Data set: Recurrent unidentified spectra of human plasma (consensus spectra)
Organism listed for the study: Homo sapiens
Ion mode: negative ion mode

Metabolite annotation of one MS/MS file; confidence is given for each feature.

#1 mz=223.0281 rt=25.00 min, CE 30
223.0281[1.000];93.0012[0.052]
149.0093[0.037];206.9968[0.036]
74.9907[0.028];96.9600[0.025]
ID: Precursor ion composition C7H11O6S-; no structure assigned.
Peak assignments: m/z 223.0281 C7H11O6S- precursor; m/z 206.9968 C6H7O6S- (loss of CH4); m/z 149.0093 C4H5O6- (loss of C3H6S); m/z 96.9600 HO4S-; m/z 93.0012 C2H5O2S-; m/z 74.9907 C2H3OS-

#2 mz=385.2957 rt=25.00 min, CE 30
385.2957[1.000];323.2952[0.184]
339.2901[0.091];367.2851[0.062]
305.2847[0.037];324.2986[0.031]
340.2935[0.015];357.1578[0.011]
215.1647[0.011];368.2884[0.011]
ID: Ion formula C22H41O5-; adduct and structure open. Class: Fatty Acyls. Confidence 1.00.
Peak assignments: m/z 385.2957 C22H41O5- precursor; m/z 367.2851 C22H39O4- (loss of H2O); m/z 339.2901 C21H39O3- (loss of CH2O2); m/z 323.2952 C21H39O2- (loss of CH2O3); m/z 305.2847 C21H37O- (loss of CH4O4); m/z 215.1647 C12H23O3-

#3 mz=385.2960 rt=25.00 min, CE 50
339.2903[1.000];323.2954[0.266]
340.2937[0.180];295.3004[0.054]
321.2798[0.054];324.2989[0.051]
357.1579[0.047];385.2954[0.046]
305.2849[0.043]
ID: Ion formula C22H41O5-; adduct and structure open. Confidence 1.00.
Peak assignments: m/z 385.2954 C22H41O5- precursor; m/z 339.2903 C21H39O3- (loss of CH2O2); m/z 323.2954 C21H39O2- (loss of CH2O3); m/z 321.2798 C21H37O2- (loss of CH2O2 + H2O); m/z 305.2849 C21H37O- (loss of CH4O4); m/z 295.3004 C20H39O- (loss of C2H2O4)

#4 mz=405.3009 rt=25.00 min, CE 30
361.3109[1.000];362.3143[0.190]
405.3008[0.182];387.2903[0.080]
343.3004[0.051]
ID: Ion C25H41O4-, likely [M-H]- of C25H42O4; structure open. Confidence 0.97.
Peak assignments: m/z 405.3008 C25H41O4- precursor; m/z 387.2903 C25H39O3- (loss of H2O); m/z 361.3109 C24H41O2- (loss of CO2); m/z 343.3004 C24H39O- (loss of CH2O3)

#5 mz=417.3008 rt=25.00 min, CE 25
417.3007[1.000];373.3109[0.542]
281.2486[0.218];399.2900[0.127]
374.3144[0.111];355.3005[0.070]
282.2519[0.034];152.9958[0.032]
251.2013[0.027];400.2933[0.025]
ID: Ion C26H41O4-, likely [M-H]- of C26H42O4; structure open. Class: Fatty Acyls. Confidence 0.96.
Peak assignments: m/z 417.3007 C26H41O4- precursor; m/z 399.2900 C26H39O3- (loss of H2O); m/z 373.3109 C25H41O2- (loss of CO2); m/z 355.3005 C25H39O- (loss of CH2O3); m/z 281.2486 C18H33O2-; m/z 251.2013 C16H27O2-

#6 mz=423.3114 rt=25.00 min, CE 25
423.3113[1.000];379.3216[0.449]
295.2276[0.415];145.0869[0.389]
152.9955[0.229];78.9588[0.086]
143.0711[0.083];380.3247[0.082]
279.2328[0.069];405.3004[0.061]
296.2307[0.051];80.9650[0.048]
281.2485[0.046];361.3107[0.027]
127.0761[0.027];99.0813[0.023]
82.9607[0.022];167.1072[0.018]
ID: Ion C25H43O5-, likely [M-H]- of C25H44O5; structure open. Class: Fatty Acyls. Confidence 0.74.
Peak assignments: m/z 423.3113 C25H43O5- precursor; m/z 405.3004 C25H41O4- (loss of H2O); m/z 379.3216 C24H43O3- (loss of CO2); m/z 361.3107 C24H41O2- (loss of CH2O3); m/z 295.2276 C18H31O3-; m/z 281.2485 C18H33O2-; m/z 279.2328 C18H31O2-; m/z 167.1072 C10H15O2-; m/z 145.0869 C7H13O3-; m/z 143.0711 C7H11O3-; m/z 127.0761 C7H11O2-; m/z 99.0813 C6H11O-

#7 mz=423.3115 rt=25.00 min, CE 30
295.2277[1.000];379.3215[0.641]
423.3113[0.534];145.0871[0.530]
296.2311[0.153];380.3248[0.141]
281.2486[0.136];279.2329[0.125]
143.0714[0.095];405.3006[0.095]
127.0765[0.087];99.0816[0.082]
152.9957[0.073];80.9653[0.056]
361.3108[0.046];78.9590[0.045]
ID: Ion C25H43O5-, likely [M-H]- of C25H44O5; structure open. Class: Fatty Acyls. Confidence 0.74.
Peak assignments: m/z 423.3113 C25H43O5- precursor; m/z 405.3006 C25H41O4- (loss of H2O); m/z 379.3215 C24H43O3- (loss of CO2); m/z 361.3108 C24H41O2- (loss of CH2O3); m/z 295.2277 C18H31O3-; m/z 281.2486 C18H33O2-; m/z 279.2329 C18H31O2-; m/z 145.0871 C7H13O3-; m/z 143.0714 C7H11O3-; m/z 127.0765 C7H11O2-; m/z 99.0816 C6H11O-

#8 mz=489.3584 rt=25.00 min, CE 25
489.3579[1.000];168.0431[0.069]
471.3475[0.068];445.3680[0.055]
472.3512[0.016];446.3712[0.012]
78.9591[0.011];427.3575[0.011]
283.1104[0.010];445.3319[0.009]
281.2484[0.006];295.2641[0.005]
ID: Ion formula C30H49O5-; adduct and structure open. Confidence 0.99.
Peak assignments: m/z 489.3579 C30H49O5- precursor; m/z 471.3475 C30H47O4- (loss of H2O); m/z 445.3680 C29H49O3- (loss of CO2); m/z 445.3319 C28H45O4- (loss of C2H4O); m/z 427.3575 C29H47O2- (loss of CH2O3); m/z 295.2641 C19H35O2-; m/z 281.2484 C18H33O2-; m/z 168.0431 C8H8O4-•

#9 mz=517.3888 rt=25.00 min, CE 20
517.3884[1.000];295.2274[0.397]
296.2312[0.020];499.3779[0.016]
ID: Ion formula C32H53O5-; adduct and structure open. Confidence 0.95.
Peak assignments: m/z 517.3884 C32H53O5- precursor; m/z 499.3779 C32H51O4- (loss of H2O); m/z 295.2274 C18H31O3-

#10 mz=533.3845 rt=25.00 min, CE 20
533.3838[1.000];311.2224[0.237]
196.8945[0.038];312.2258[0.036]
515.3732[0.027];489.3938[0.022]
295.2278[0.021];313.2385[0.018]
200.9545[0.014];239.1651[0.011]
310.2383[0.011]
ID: Best ion formula, uncertain: C32H53O6-. Confidence 0.76.
Peak assignments: m/z 533.3838 C32H53O6- precursor; m/z 515.3732 C32H51O5- (loss of H2O); m/z 489.3938 C31H53O4- (loss of CO2); m/z 313.2385 C18H33O4-; m/z 311.2224 C18H31O4-; m/z 295.2278 C18H31O3-; m/z 239.1651 C14H23O3-

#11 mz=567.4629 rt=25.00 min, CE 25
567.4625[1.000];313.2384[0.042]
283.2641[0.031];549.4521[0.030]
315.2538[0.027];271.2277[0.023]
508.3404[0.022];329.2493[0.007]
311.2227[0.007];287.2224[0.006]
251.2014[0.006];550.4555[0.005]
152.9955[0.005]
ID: Ion C34H63O6-, likely [M-H]- of C34H64O6; structure open. Confidence 0.96.
Peak assignments: m/z 567.4625 C34H63O6- precursor; m/z 549.4521 C34H61O5- (loss of H2O); m/z 315.2538 C18H35O4-; m/z 313.2384 C18H33O4-; m/z 311.2227 C18H31O4-; m/z 287.2224 C16H31O4-; m/z 283.2641 C18H35O2-; m/z 271.2277 C16H31O3-; m/z 251.2014 C16H27O2-
Candidates for C34H64O6 [M-H]-, with the chance of each: Takinolide dimer, CCCCCCCCCCCC1(CO)CCCC(=O)OC(CO)(CCCCCCCCCCC)CCCC(=O)O1: 0.06; CCCCCCCCCCCCCCCCC(=CCC(O)(CO)CCCCCCCCCCCC(=O)O)C(=O)O: 0.04; none of these: 0.90

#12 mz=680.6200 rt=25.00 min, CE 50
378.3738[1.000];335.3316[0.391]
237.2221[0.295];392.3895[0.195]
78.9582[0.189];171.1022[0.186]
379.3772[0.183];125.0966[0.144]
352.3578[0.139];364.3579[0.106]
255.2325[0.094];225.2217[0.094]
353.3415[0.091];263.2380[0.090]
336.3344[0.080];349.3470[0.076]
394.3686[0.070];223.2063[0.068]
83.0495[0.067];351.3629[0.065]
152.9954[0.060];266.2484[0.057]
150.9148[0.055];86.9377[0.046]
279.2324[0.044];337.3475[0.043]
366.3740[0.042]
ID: Ion formula C42H82NO5-; adduct and structure open. Class: Sphingolipids. Confidence 0.98.
Peak assignments: m/z 394.3686 C25H48NO2-; m/z 392.3895 C26H50NO-; m/z 378.3738 C25H48NO-; m/z 366.3740 C24H48NO-; m/z 364.3579 C24H46NO-; m/z 353.3415 C23H45O2-; m/z 352.3578 C23H46NO-; m/z 351.3629 C24H47O-; m/z 349.3470 C24H45O-; m/z 337.3475 C23H45O-; m/z 335.3316 C23H43O-; m/z 279.2324 C18H31O2-; m/z 266.2484 C17H32NO-; m/z 263.2380 C18H31O-; m/z 255.2325 C16H31O2-; m/z 237.2221 C16H29O-; m/z 225.2217 C15H29O-; m/z 223.2063 C15H27O-; m/z 171.1022 C9H15O3-; m/z 125.0966 C8H13O-; m/z 83.0495 C5H7O-

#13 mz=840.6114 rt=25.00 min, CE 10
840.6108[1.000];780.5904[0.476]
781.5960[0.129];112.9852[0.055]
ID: [M+HCOO]- of PC O-38:4, C46H86NO7P. Confidence 0.94.
Peak assignments: m/z 840.6108 C47H87NO9P- precursor; m/z 780.5904 C45H83NO7P- (loss of C2H4O2)

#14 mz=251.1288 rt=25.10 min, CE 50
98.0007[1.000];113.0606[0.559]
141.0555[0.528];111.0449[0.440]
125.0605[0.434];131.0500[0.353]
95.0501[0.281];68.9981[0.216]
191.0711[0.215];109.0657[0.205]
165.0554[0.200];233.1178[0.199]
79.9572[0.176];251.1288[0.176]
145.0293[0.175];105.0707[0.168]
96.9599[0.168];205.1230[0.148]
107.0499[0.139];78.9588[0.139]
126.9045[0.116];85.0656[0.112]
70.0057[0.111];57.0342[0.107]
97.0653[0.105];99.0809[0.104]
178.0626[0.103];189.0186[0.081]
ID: Ion formula C14H19O4-; adduct and structure open. Confidence 1.00.
Peak assignments: m/z 251.1288 C14H19O4- precursor; m/z 233.1178 C14H17O3- (loss of H2O); m/z 205.1230 C13H17O2- (loss of CH2O2); m/z 191.0711 C11H11O3- (loss of C3H8O); m/z 178.0626 C10H10O3-•; m/z 165.0554 C9H9O3- (loss of C5H10O); m/z 141.0555 C7H9O3-; m/z 131.0500 C9H7O-; m/z 125.0605 C7H9O2-; m/z 113.0606 C6H9O2-; m/z 111.0449 C6H7O2-; m/z 109.0657 C7H9O-; m/z 107.0499 C7H7O-; m/z 105.0707 C8H9-; m/z 99.0809 C6H11O-; m/z 98.0007 C4H2O3-•; m/z 97.0653 C6H9O-; m/z 95.0501 C6H7O-; m/z 85.0656 C5H9O-; m/z 68.9981 C3HO2-; m/z 57.0342 C3H5O-

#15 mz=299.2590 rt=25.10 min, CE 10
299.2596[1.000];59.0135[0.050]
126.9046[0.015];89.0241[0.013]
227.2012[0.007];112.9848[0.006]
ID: Ion formula C18H35O3-; adduct and structure open. Confidence 0.98.
Peak assignments: m/z 299.2596 C18H35O3- precursor; m/z 227.2012 C14H27O2- (loss of C4H8O); m/z 89.0241 C3H5O3-; m/z 59.0135 C2H3O2-

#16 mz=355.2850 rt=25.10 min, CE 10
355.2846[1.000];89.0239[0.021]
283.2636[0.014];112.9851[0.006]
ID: Ion C21H39O4-, likely [M-H]- of C21H40O4; structure open. Confidence 0.90.
Peak assignments: m/z 355.2846 C21H39O4- precursor; m/z 283.2636 C18H35O2- (loss of C3H4O2); m/z 89.0239 C3H5O3-
Candidates for C21H40O4 [M-H]-, with the chance of each: FAHFA 18:0/3:0, CCCCCCCCCCCCCCCCCC(=O)OC(C)C(=O)O: 0.36; 2-hydroxypropanoyl octadecanoate, CCCCCCCCCCCCCCCCCC(=O)OC(=O)C(C)O: 0.14; none of these: 0.50

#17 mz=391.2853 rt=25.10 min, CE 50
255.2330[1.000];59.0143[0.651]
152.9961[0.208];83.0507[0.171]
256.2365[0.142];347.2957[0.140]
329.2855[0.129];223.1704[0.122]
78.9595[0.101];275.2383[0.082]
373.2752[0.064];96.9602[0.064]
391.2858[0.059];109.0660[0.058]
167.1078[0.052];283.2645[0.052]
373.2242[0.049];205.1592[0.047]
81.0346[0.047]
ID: Ion C24H39O4-, likely [M-H]- of C24H40O4; structure open. Confidence 0.94.
Peak assignments: m/z 391.2858 C24H39O4- precursor; m/z 373.2752 C24H37O3- (loss of H2O); m/z 347.2957 C23H39O2- (loss of CO2); m/z 329.2855 C23H37O- (loss of CH2O3); m/z 283.2645 C18H35O2-; m/z 275.2383 C19H31O-; m/z 255.2330 C16H31O2-; m/z 223.1704 C14H23O2-; m/z 205.1592 C14H21O-; m/z 167.1078 C10H15O2-; m/z 109.0660 C7H9O-; m/z 83.0507 C5H7O-; m/z 81.0346 C5H5O-; m/z 59.0143 C2H3O2-

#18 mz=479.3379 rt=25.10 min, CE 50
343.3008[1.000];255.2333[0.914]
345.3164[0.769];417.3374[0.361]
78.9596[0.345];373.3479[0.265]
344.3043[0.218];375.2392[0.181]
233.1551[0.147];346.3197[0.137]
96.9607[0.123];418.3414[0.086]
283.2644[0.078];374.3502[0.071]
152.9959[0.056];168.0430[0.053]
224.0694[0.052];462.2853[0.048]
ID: Ion formula C28H47O6-; adduct and structure open. Confidence 0.93.
Peak assignments: m/z 417.3374 C27H45O3- (loss of CH2O3); m/z 373.3479 C26H45O-; m/z 345.3164 C24H41O-; m/z 343.3008 C24H39O-; m/z 283.2644 C18H35O2-; m/z 255.2333 C16H31O2-; m/z 233.1551 C15H21O2-

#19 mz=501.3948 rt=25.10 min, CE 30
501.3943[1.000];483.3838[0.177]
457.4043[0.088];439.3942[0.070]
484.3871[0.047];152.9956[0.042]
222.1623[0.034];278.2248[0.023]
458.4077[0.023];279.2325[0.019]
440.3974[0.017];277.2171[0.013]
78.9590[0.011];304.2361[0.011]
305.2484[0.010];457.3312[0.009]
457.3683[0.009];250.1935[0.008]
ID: Ion C32H53O4-, likely [M-H]- of C32H54O4; structure open. Class: Fatty Acyls. Confidence 0.94.
Peak assignments: m/z 501.3943 C32H53O4- precursor; m/z 483.3838 C32H51O3- (loss of H2O); m/z 457.4043 C31H53O2- (loss of CO2); m/z 457.3683 C30H49O3- (loss of C2H4O); m/z 457.3312 C29H45O4- (loss of C3H8); m/z 439.3942 C31H51O- (loss of CH2O3); m/z 305.2484 C20H33O2-; m/z 279.2325 C18H31O2-; m/z 278.2248 C18H30O2-•; m/z 277.2171 C18H29O2-; m/z 222.1623 C14H22O2-•

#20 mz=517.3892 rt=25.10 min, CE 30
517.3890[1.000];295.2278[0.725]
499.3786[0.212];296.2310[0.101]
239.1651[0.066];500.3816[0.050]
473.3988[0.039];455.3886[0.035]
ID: Ion C32H53O5-, likely [M-H]- of C32H54O5; structure open. Confidence 0.94.
Peak assignments: m/z 517.3890 C32H53O5- precursor; m/z 499.3786 C32H51O4- (loss of H2O); m/z 473.3988 C31H53O3- (loss of CO2); m/z 455.3886 C31H51O2- (loss of CH2O3); m/z 295.2278 C18H31O3-; m/z 239.1651 C14H23O3-
